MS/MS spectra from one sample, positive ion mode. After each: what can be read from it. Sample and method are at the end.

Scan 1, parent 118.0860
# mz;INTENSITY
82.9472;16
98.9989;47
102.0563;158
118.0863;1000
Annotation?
Ion formula C5H12NO2+; adduct and structure open. RT = 3.2 min.
Peak formulas, by exact mass: m/z 118.0863 C5H12NO2+ (precursor) | m/z 102.0563 C4H8NO2+

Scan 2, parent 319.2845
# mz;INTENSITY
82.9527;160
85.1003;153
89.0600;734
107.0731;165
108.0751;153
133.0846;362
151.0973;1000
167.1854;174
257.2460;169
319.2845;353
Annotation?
Likely formula C18H38O4 ([M+H]+, ion C18H39O4+). Class: Organooxygen compounds. RT = 6.2 min.
Ranked candidates for C18H38O4 [M+H]+: Triethylene Glycol Monododecyl Ether, CCCCCCCCCCCCOCCOCCOCCO (13%) | other (87%)
Peak formulas, by exact mass: m/z 319.2845 C18H39O4+ (precursor) | m/z 257.2460 C16H33O2+ | m/z 151.0973 C6H15O4+ | m/z 85.1003 C6H13+

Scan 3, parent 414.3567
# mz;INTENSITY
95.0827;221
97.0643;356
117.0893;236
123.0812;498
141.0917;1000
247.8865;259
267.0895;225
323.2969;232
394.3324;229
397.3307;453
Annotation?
Ion formula C24H48NO4+; adduct and structure open. RT = 8.6 min.
Peak formulas, by exact mass: m/z 397.3307 C24H45O4+ | m/z 323.2969 C21H39O2+ | m/z 141.0917 C8H13O2+ | m/z 123.0812 C8H11O+ | m/z 97.0643 C6H9O+

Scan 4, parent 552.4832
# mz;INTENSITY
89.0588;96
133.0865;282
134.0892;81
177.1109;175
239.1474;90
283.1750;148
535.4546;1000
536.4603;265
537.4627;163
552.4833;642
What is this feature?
Likely formula C30H62O7 ([M+NH4]+, ion C30H66NO7+). Class: Organooxygen compounds. RT = 8.9 min.
Ranked candidates for C30H62O7 [M+NH4]+: CCCCCCCCCCCCCCCCCCOCCOCCOCCOCCOCCOCCO (49%) | other (51%)
Peak formulas, by exact mass: m/z 552.4833 C30H66NO7+ (precursor) | m/z 535.4546 C30H63O7+ | m/z 283.1750 C12H27O7+ | m/z 239.1474 C10H23O6+

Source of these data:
Organism or sample type: Homo sapiens
Mass spectrometer: maXis
Study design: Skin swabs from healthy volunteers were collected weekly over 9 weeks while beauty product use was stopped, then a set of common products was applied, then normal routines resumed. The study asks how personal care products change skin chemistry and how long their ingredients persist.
Treatment: personal products resumed
Material: skin swab, Face
Clinical group: healthy
Time: week 9
Method: C18 positive ESI, maXis Q-TOF
Study: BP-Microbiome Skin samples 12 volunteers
